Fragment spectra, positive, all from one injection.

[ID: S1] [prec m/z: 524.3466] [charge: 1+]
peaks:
	116.071   10 C5H10NO2+
	169.135   40 C9H17N2O+
	185.166   12 C10H21N2O+
	197.128   48
	198.133   7
	213.160   19 C11H21N2O2+
	310.215   12 C16H28N3O3+
	312.191   72 C10H26N5O6+
	313.194   14
	381.286   8 C20H37N4O3+ (C6H9NO3 lost)
	409.283   36 C21H37N4O4+ (C5H9NO2 lost)
	410.279   11 C20H36N5O4+ (C6H10O2 lost)
	480.275   7
	524.346   100 C26H46N5O6+ (precursor)
//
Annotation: Ion C26H46N5O6+, likely [M+H]+ of C26H45N5O6; structure open. Likely class: Polypeptides. (p = 0.97). Observed at 3.8 min.
Structure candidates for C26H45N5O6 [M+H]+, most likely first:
CC(C)CC(NC(=O)C(N)C(C)C)C(=O)N1CCCC1C(=O)NC(C(=O)N1CCCC1C(=O)O)C(C)C 7%
CCC(C)C(NC(=O)C(N)C(C)C)C(=O)N1CCCC1C(=O)NC(C(=O)N1CCCC1C(=O)O)C(C)C (in silico) 3%
other 90%

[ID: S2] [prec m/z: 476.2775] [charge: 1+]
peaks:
	81.072   8
	95.089   4
	173.135   6
	335.258   100 C21H35O3+ (C2H8NO4P lost)
	336.259   17
	357.279   6
	413.236   12 C21H36NO5P+•
	414.225   5
	431.247   19 C21H38NO6P+•
	449.264   33
	450.261   9 C21H41NO7P+ (C2H2 lost)
	467.268   8
	473.285   4
	476.277   14 C23H43NO7P+ (precursor)
//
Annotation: Level 3: LPE 18:3 | C23H42NO7P | [M+H]+. Observed at 6.8 min.

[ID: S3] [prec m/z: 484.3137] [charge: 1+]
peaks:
	86.098   3
	120.083   2
	127.088   7 C6H11N2O+
	155.082   13 C7H11N2O2+
	185.166   6 C10H21N2O+
	213.159   3
	215.139   33
	216.144   3
	272.160   35 C12H22N3O4+
	273.165   5
	385.243   3
	466.302   3 C23H40N5O5+ (H2O lost)
	482.298   3
	484.313   100 C23H42N5O6+ (precursor)
//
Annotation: Ion C23H42N5O6+, likely [M+H]+ of C23H41N5O6; structure open. (p = 0.98). Observed at 3.1 min.
Structure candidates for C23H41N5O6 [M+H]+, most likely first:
CC(C)CC(NC(=O)C(N)C(C)C)C(=O)NCC(=O)N1CCCC1C(=O)NC(C(=O)O)C(C)C 21%
CCC(C)C(NC(=O)C(N)C(C)C)C(=O)NCC(=O)N1CCCC1C(=O)NC(C(=O)O)C(C)C (in silico) 6%
CCC(C)C(N)C(=O)NC(C(=O)NCC(=O)N1CCCC1C(=O)NC(C(=O)O)C(C)C)C(C)C (in silico) 3%
other 70%

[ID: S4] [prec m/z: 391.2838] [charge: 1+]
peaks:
	145.102   9 C11H13+
	173.134   9 C13H17+
	197.133   10 C15H17+ (C9H22O4 lost)
	213.168   9
	315.234   8 C21H31O2+ (C3H8O2 lost)
	337.249   9
	353.247   11
	355.263   100 C24H35O2+ (2 H2O lost)
	356.263   20
	371.261   13
	373.272   23
	374.272   10
	389.272   21
	391.281   20 C24H39O4+ (precursor)
//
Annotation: The ion is C24H39O4+. (p = 1.00). Observed at 4.9 min.

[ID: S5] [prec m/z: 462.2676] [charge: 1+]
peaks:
	119.087   5 C9H11+
	126.023   22 C2H8NO3S+
	159.118   6 C12H15+
	199.143   5
	201.161   5
	208.066   12
	209.135   11 C13H21S+
	227.144   12 C16H19O+
	228.143   4 C12H22NOS+
	229.161   5
	319.244   8 C24H31+ (C2H9NO4S lost)
	337.252   29 C24H33O+ (C2H7NO3S lost)
	338.257   6
	462.268   100 C26H40NO4S+ (precursor)
//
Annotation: The ion is C26H40NO4S+. (p = 0.96). Observed at 4.2 min.

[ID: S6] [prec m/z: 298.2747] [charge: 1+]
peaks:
	95.086   6 C7H11+
	109.101   9 C8H13+ (C10H23NO2 lost)
	119.086   9 C9H11+ (C9H25NO2 lost)
	131.089   6
	133.102   8 C10H13+ (C8H23NO2 lost)
	151.115   6
	157.124   7 C9H17O2+ (C9H19N lost)
	189.050   6
	255.207   14
	262.254   18 C18H32N+ (2 H2O lost)
	263.260   12
	280.264   100 C18H34NO+ (H2O lost)
	281.262   18
	298.275   16 C18H36NO2+ (precursor)
//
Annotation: The ion is C18H36NO2+. (p = 0.98). Observed at 6.5 min.

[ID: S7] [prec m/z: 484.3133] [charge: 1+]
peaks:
	86.098   9
	127.088   15
	155.082   27 C7H11N2O2+
	156.083   5
	185.166   12 C10H21N2O+
	213.160   6 C11H21N2O2+
	215.139   50 C10H19N2O3+
	216.140   5
	272.161   41 C12H22N3O4+
	273.162   7
	466.300   4
	481.282   6
	482.296   7
	484.314   100 C23H42N5O6+ (precursor)
//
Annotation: Ion C23H42N5O6+, likely [M+H]+ of C23H41N5O6; structure open. (p = 0.96). Observed at 3.1 min.
Structure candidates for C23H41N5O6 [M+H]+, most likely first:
CC(C)CC(NC(=O)C(N)C(C)C)C(=O)NCC(=O)N1CCCC1C(=O)NC(C(=O)O)C(C)C 21%
CCC(C)C(NC(=O)C(N)C(C)C)C(=O)NCC(=O)N1CCCC1C(=O)NC(C(=O)O)C(C)C (in silico) 6%
CCC(C)C(N)C(=O)NC(C(=O)NCC(=O)N1CCCC1C(=O)NC(C(=O)O)C(C)C)C(C)C (in silico) 3%
other 70%

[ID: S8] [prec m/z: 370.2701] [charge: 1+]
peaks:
	86.100   9
	87.099   5
	123.082   5 C8H11O+
	160.133   23 C8H18NO2+
	183.149   24 C10H19N2O+ (C9H17NO3 lost)
	188.069   6
	191.109   5
	211.144   20 C11H19N2O2+ (C8H17NO2 lost)
	228.110   6
	257.187   100 C13H25N2O3+ (C6H11NO lost)
	258.192   22
	259.191   5
	366.866   7
	370.273   100 C19H36N3O4+ (precursor)
//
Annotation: The ion is C19H36N3O4+. (p = 0.97). Observed at 4.4 min.

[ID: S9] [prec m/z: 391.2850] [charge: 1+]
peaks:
	119.089   8
	147.118   22 C11H15+
	159.119   28
	161.134   16
	181.123   8 C11H17O2+
	195.138   11 C12H19O2+ (C12H20O2 lost)
	221.155   9 C14H21O2+ (C10H18O2 lost)
	319.243   9 C24H31+ (H8O4 lost)
	337.254   12 C24H33O+ (3 H2O lost)
	355.265   100 C24H35O2+ (2 H2O lost)
	356.269   20
	373.273   73 C24H37O3+ (H2O lost)
	374.279   21
	391.288   10 C24H39O4+ (precursor)
//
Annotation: The ion is C24H39O4+. Likely class: Steroids and steroid derivatives. (p = 1.00). Observed at 5.1 min.

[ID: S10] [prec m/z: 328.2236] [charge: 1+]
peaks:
	86.100   56
	110.074   13
	116.074   16
	129.103   13 C6H13N2O+ (C10H17NO3 lost)
	136.077   15
	169.134   20 C9H17N2O+ (C7H13NO3 lost)
	185.165   38 C10H21N2O+ (C6H9NO3 lost)
	197.130   14 C10H17N2O2+ (C6H13NO2 lost)
	199.143   22
	213.161   63 C11H21N2O2+ (C5H9NO2 lost)
	215.140   72 C10H19N2O3+ (C6H11NO lost)
	229.155   21 C11H21N2O3+ (C5H9NO lost)
	326.178   18
	328.224   100 C16H30N3O4+ (precursor)
//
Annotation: Ion C16H30N3O4+, likely [M+H]+ of C16H29N3O4; structure open. (p = 0.97). Observed at 3.0 min.

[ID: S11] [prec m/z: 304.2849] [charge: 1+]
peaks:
	95.087   3
	201.157   3
	216.092   3
	238.262   3
	256.262   4
	265.162   3
	268.266   14 C17H34NO+ (2 H2O lost)
	269.268   7
	282.147   5
	286.275   29 C17H36NO2+ (H2O lost)
	287.209   5
	287.277   4
	291.146   3
	304.286   100 C17H38NO3+ (precursor)
//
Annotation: The ion is C17H38NO3+. (p = 0.99). Observed at 6.4 min.

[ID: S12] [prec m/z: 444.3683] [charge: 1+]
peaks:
	85.028   12
	91.057   8
	95.089   19
	111.089   9
	129.101   8
	213.163   9
	222.143   9
	265.248   13
	325.277   11 C23H35N+•
	353.273   11
	367.294   8
	442.280   10
	442.348   25
	444.369   100 C25H50NO5+ (precursor)
//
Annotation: acylcarnitine; CAR 18:0;O; C25H49NO5; [M+H]+. Observed at 6.7 min.

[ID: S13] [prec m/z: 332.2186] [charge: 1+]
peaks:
	86.099   61
	120.082   37 C8H10N+
	129.101   20
	173.129   100 C8H17N2O2+ (C7H13NO3 lost)
	174.134   20
	185.168   27
	187.109   21 C8H15N2O3+ (C7H15NO2 lost)
	187.144   48 C9H19N2O2+ (C6H11NO3 lost)
	188.071   24
	201.124   73 C9H17N2O3+ (C6H13NO2 lost)
	215.140   50 C10H19N2O3+ (C5H11NO2 lost)
	219.134   31 C9H19N2O4+ (C6H11NO lost)
	330.680   19
	332.219   47 C15H30N3O5+ (precursor)
//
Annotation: The ion is C15H30N3O5+. (p = 0.97). Observed at 2.6 min.
Structure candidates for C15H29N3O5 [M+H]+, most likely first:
Thr-Val-Ile, CCC(C)C(NC(=O)C(NC(=O)C(N)C(C)O)C(C)C)C(=O)O 14%
Ser-Ile-Leu, CCC(C)C(NC(=O)C(N)CO)C(=O)NC(CC(C)C)C(=O)O 7%
Ser-Ile-Ile, CCC(C)C(NC(=O)C(NC(=O)C(N)CO)C(C)CC)C(=O)O 5%
Ser-Leu-Ile, CCC(C)C(NC(=O)C(CC(C)C)NC(=O)C(N)CO)C(=O)O 4%
other 70%

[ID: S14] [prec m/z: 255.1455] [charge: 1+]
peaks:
	83.063   5
	86.099   9
	87.056   4 C3H7N2O+ (C8H12N2O2 lost)
	93.045   4 C5H5N2+ (C6H14N2O3 lost)
	105.066   3 C3H9N2O2+ (C8H10N2O lost)
	110.073   63
	129.103   7 C6H13N2O+ (C5H6N2O2 lost)
	136.079   3
	138.068   6
	156.077   20 C6H10N3O2+ (C5H9NO lost)
	185.165   5
	209.143   13
	237.134   10
	255.144   100 C11H19N4O3+ (precursor)
//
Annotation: Ion C11H19N4O3+, likely [M+H]+ of C11H18N4O3; structure open. (p = 0.97). Observed at 2.4 min.
Structure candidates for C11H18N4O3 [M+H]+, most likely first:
histidyl-dl-valine, CC(C)C(NC(=O)C(N)Cc1cnc[nH]1)C(=O)O 8%
valylhistidine, CC(C)C(N)C(=O)NC(Cc1cnc[nH]1)C(=O)O 5%
CC(C)(C)NC(=O)NC(Cc1cnc[nH]1)C(=O)O 4%
other 83%

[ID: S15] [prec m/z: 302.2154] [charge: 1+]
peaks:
	81.073   18
	95.087   22 C7H11+
	97.104   13
	123.116   17
	133.100   15
	165.164   62 C12H21+ (C4H11NO2S lost)
	166.166   14
	189.163   49
	207.175   58 C14H23O+ (C2H9NOS lost)
	225.186   19 C14H25O2+ (C2H7NS lost)
	285.188   100 C16H29O2S+ (NH3 lost)
	286.194   34
	287.186   14
	302.215   83 C16H32NO2S+ (precursor)
//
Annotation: The ion is C16H32NO2S+. (p = 0.97). Observed at 6.0 min.

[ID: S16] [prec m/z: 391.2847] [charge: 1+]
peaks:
	133.102   11 C10H13+
	145.103   6
	159.117   22 C12H15+
	173.134   8 C13H17+
	199.148   6 C15H19+ (C9H20O4 lost)
	337.254   14 C24H33O+ (3 H2O lost)
	353.249   11
	355.263   82 C24H35O2+ (2 H2O lost)
	356.267   18
	371.259   7
	373.274   100 C24H37O3+ (H2O lost)
	374.277   22
	389.270   11
	391.284   76 C24H39O4+ (precursor)
//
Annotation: The ion is C24H39O4+. (p = 1.00). Observed at 5.4 min.

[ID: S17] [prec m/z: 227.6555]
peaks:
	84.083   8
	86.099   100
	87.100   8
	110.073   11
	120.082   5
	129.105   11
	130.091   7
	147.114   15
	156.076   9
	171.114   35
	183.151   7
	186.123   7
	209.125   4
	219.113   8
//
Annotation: Not annotated. Observed at 2.7 min.

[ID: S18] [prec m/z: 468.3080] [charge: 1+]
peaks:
	184.074   100 C5H15NO4P+
	185.075   3
	466.307   3
	468.310   46 C22H47NO7P+ (precursor)
//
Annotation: The ion is C22H47NO7P+. Likely class: Glycerophospholipids. (p = 1.00). Observed at 6.6 min.

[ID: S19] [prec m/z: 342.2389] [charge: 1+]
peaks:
	86.099   15
	129.103   3
	183.150   7 C10H19N2O+ (C7H13NO3 lost)
	185.166   8
	199.181   3
	211.144   12 C11H19N2O2+ (C6H13NO2 lost)
	213.160   12
	227.176   5
	229.155   81 C11H21N2O3+ (C6H11NO lost)
	230.159   9
	342.239   100 C17H32N3O4+ (precursor)
//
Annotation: Formula C17H31N3O4, ion [M+H]+. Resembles diprotin A (CCC(C)C(N)C(=O)N1CCCC1C(=O)NC(C(=O)O)C(C)CC) but not peak for peak; possibly an isomer. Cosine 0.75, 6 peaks. Observed at 3.5 min.

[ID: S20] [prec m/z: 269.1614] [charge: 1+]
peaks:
	110.074   42
	111.079   5
	120.082   7 C8H10N+ (C4H11N3O3 lost)
	129.106   5
	130.053   4 C8H6N2+•
	155.084   6
	156.077   33 C6H10N3O2+ (C6H11NO lost)
	157.069   5
	175.119   5 C6H15N4O2+ (C6H6O lost)
	178.141   4
	223.155   6 C11H19N4O+ (CH2O2 lost)
	241.115   5
	251.151   10 C12H19N4O2+ (H2O lost)
	269.162   100 C12H21N4O3+ (precursor)
//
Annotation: Ion C12H21N4O3+, likely [M+H]+ of C12H20N4O3; structure open. Likely class: Carboxylic acids and derivatives. (p = 0.94). Observed at 2.5 min.
Structure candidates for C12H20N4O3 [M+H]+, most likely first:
Histidinyl-Leucine, CC(C)CC(NC(=O)C(N)Cc1c[nH]cn1)C(=O)O 34%
Histidinyl-Isoleucine, CCC(C)C(NC(=O)C(N)Cc1c[nH]cn1)C(=O)O 4%
other 62%

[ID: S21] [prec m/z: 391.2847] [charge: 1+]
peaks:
	133.103   9 C10H13+
	147.118   9 C11H15+
	159.117   24 C12H15+
	161.134   8
	335.237   12
	337.253   21 C24H33O+ (3 H2O lost)
	353.248   29
	355.263   100 C24H35O2+ (2 H2O lost)
	356.267   22
	371.257   18
	373.274   93 C24H37O3+ (H2O lost)
	374.278   25
	389.268   27
	391.285   74 C24H39O4+ (precursor)
//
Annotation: The ion is C24H39O4+. Likely class: Steroids and steroid derivatives. (p = 1.00). Observed at 5.4 min.

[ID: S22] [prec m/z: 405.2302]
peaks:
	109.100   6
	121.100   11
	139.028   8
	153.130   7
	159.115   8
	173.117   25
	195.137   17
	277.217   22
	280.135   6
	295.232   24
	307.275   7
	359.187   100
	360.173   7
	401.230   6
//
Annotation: Not annotated. Observed at 6.5 min.

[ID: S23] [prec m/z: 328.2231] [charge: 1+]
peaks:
	86.099   22
	116.072   8
	136.078   13
	169.134   8 C9H17N2O+ (C7H13NO3 lost)
	183.150   8 C10H19N2O+ (C6H11NO3 lost)
	185.167   17
	197.128   8 C10H17N2O2+ (C6H13NO2 lost)
	211.146   12
	213.160   41 C11H21N2O2+ (C5H9NO2 lost)
	215.140   57 C10H19N2O3+ (C6H11NO lost)
	216.142   7
	229.154   15 C11H21N2O3+ (C5H9NO lost)
	326.185   9
	328.223   100 C16H30N3O4+ (precursor)
//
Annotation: Ion C16H30N3O4+, likely [M+H]+ of C16H29N3O4; structure open. (p = 0.97). Observed at 2.9 min.

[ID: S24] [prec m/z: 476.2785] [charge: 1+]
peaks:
	335.194   4
	335.258   100 C21H35O3+ (C2H8NO4P lost)
	336.221   3
	336.260   19
	337.279   4
	413.243   4
	431.251   16
	449.259   25
	450.257   6
	458.271   5
	467.263   6
	476.275   12 C23H43NO7P+ (precursor)
//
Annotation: Fragments are those of a lysophosphatidylethanolamine. Mass fits LPE 18:3, C23H42NO7P, as [M+H]+. Observed at 6.8 min.

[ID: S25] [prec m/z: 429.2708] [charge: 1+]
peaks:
	86.100   7
	110.074   6
	129.106   5
	141.104   5
	159.093   8
	171.114   4 C8H15N2O2+
	173.129   18 C8H17N2O2+
	201.126   5
	215.139   13
	229.121   5
	229.155   100 C11H21N2O3+
	230.155   8 C15H20NO+ (C5H17N3O5 lost)
	427.252   5
	429.273   8 C20H37N4O6+ (precursor)
//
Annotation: Ion C20H37N4O6+, likely [M+H]+ of C20H36N4O6; structure open. (p = 0.94). Observed at 2.9 min.

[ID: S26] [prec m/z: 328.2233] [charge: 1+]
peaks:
	86.099   38
	110.073   13
	136.078   12
	156.078   8 C6H10N3O2+ (C10H20O2 lost)
	169.135   18 C9H17N2O+ (C7H13NO3 lost)
	185.166   33 C10H21N2O+ (C6H9NO3 lost)
	197.130   9 C10H17N2O2+ (C6H13NO2 lost)
	211.141   11
	213.159   44 C11H21N2O2+ (C5H9NO2 lost)
	215.140   60 C10H19N2O3+ (C6H11NO lost)
	216.145   10
	229.156   21 C11H21N2O3+ (C5H9NO lost)
	326.178   14
	328.224   100 C16H30N3O4+ (precursor)
//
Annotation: Ion C16H30N3O4+, likely [M+H]+ of C16H29N3O4; structure open. (p = 0.97). Observed at 2.9 min.

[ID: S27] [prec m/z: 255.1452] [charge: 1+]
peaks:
	86.099   8
	88.042   4
	110.073   70
	111.071   4
	130.050   4 C5H8NO3+ (C6H11N3 lost)
	136.076   4 C8H10NO+ (C3H9N3O2 lost)
	138.067   6 C6H8N3O+ (C5H11NO2 lost)
	156.078   24 C6H10N3O2+ (C5H9NO lost)
	173.133   5
	192.112   4
	209.138   7
	237.134   7
	239.152   5
	255.146   100 C11H19N4O3+ (precursor)
//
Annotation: Ion C11H19N4O3+, likely [M+H]+ of C11H18N4O3; structure open. (p = 0.97). Observed at 2.4 min.
Structure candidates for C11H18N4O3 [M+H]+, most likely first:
histidyl-dl-valine, CC(C)C(NC(=O)C(N)Cc1cnc[nH]1)C(=O)O 15%
other 85%

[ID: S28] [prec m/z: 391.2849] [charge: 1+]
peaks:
	133.102   7 C10H13+
	145.102   6 C11H13+
	147.118   5 C11H15+
	159.118   17 C12H15+
	161.134   6 C12H17+
	199.150   6 C15H19+ (C9H20O4 lost)
	213.165   6 C16H21+ (C8H18O4 lost)
	337.253   12 C24H33O+ (3 H2O lost)
	353.245   5
	355.263   83 C24H35O2+ (2 H2O lost)
	356.267   18
	373.273   100 C24H37O3+ (H2O lost)
	374.277   21
	391.284   78 C24H39O4+ (precursor)
//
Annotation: The ion is C24H39O4+. (p = 1.00). Observed at 5.4 min.

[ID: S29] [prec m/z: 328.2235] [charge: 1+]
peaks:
	84.082   16 C5H10N+
	86.098   44
	110.073   25
	129.103   17 C6H13N2O+ (C10H17NO3 lost)
	136.076   19 C8H10NO+ (C8H20N2O3 lost)
	156.079   14
	185.167   45
	197.129   15 C10H17N2O2+ (C6H13NO2 lost)
	199.143   13
	213.160   44 C11H21N2O2+ (C5H9NO2 lost)
	215.140   75 C10H19N2O3+ (C6H11NO lost)
	229.155   18 C11H21N2O3+ (C5H9NO lost)
	326.184   12
	328.224   100 C16H30N3O4+ (precursor)
//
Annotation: Ion C16H30N3O4+, likely [M+H]+ of C16H29N3O4; structure open. (p = 0.97). Observed at 3.0 min.

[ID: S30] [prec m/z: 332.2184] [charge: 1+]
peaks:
	84.085   10
	86.099   52
	110.073   15
	129.104   21
	171.149   10 C9H19N2O+ (C6H11NO4 lost)
	173.130   93 C8H17N2O2+ (C7H13NO3 lost)
	174.133   8
	199.146   12
	201.125   100 C9H17N2O3+ (C6H13NO2 lost)
	202.128   8
	248.153   11 C14H20N2O2+•
	330.189   11
	330.690   12
	332.219   24 C15H30N3O5+ (precursor)
//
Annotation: Ion C15H30N3O5+, likely [M+H]+ of C15H29N3O5; structure open. (p = 0.94). Observed at 3.3 min.

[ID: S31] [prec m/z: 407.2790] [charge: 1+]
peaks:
	109.101   21 C8H13+
	133.104   9
	143.090   10
	163.151   8
	173.132   9 C13H17+
	183.118   9 C14H15+
	189.164   10 C14H21+
	227.096   8
	259.163   8
	353.247   55
	354.243   14 C20H34O5+•
	371.258   100 C24H35O3+ (2 H2O lost)
	372.260   21
	389.269   57 C24H37O4+ (H2O lost)
//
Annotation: The ion is C24H39O5+. (p = 1.00). Observed at 6.1 min.

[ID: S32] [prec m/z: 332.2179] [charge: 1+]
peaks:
	86.099   57
	110.072   13 C5H8N3+
	129.103   17 C6H13N2O+
	159.090   13
	171.149   27
	173.129   100 C8H17N2O2+ (C7H13NO3 lost)
	185.166   24 C10H21N2O+ (C5H9NO4 lost)
	199.144   33 C10H19N2O2+ (C5H11NO3 lost)
	201.124   82 C9H17N2O3+ (C6H13NO2 lost)
	202.130   12
	213.160   33 C11H21N2O2+ (C4H9NO3 lost)
	330.232   14
	330.676   15
	332.219   26 C15H30N3O5+ (precursor)
//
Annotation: Ion C15H30N3O5+, likely [M+H]+ of C15H29N3O5; structure open. (p = 0.92). Observed at 3.1 min.

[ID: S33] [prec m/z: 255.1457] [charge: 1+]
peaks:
	86.099   6
	101.074   4
	110.073   45
	123.059   3
	136.076   3 C8H10NO+ (C3H9N3O2 lost)
	141.104   3
	156.079   16
	200.102   4
	209.142   5
	237.137   5 C11H17N4O2+ (H2O lost)
	242.110   3
	245.132   3
	253.123   3
	255.145   100 C11H19N4O3+ (precursor)
//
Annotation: Ion C11H19N4O3+, likely [M+H]+ of C11H18N4O3; structure open. (p = 0.96). Observed at 2.3 min.
Structure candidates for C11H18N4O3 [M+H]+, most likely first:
histidyl-dl-valine, CC(C)C(NC(=O)C(N)Cc1cnc[nH]1)C(=O)O 11%
NCCCCC(=O)NC(Cc1cnc[nH]1)C(=O)O (in silico) 9%
valylhistidine, CC(C)C(N)C(=O)NC(Cc1cnc[nH]1)C(=O)O 4%
2-(butylcarbamoylamino)-3-(1H-imidazol-5-yl)propanoic acid, CCCCNC(=O)NC(Cc1cnc[nH]1)C(=O)O 3%
other 73%

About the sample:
Species: Mus musculus
Instrument: maXis
Run details: time: 11 months; strain: C57Bl/6; material: feces; method: reverse phase C18, ESI positive, maXis Impact HD; antibiotics: none; genotype: Cd8a knockout; treatment: high-fat diet; health: SI, NASH, obese, CD8KO; extract: ethanol-water (9:1)
Study: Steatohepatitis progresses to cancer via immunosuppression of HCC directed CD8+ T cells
